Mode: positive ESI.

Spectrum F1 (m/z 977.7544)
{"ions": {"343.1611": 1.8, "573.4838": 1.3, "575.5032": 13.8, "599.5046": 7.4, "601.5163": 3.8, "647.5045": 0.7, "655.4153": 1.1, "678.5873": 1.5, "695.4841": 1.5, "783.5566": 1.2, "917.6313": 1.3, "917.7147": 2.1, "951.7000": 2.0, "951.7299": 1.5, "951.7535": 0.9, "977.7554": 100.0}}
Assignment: Tentative composition C63H102NaO6+. Observed at 10.2 min.
Peak assignments: m/z 573.4838 C35H66NaO4+; m/z 599.5046 C39H67O4+; m/z 601.5163 C37H70NaO4+; m/z 977.7554 precursor

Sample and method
Study organism: Homo sapiens/Rattus norvegicus
Method: QTOF positive mode
Data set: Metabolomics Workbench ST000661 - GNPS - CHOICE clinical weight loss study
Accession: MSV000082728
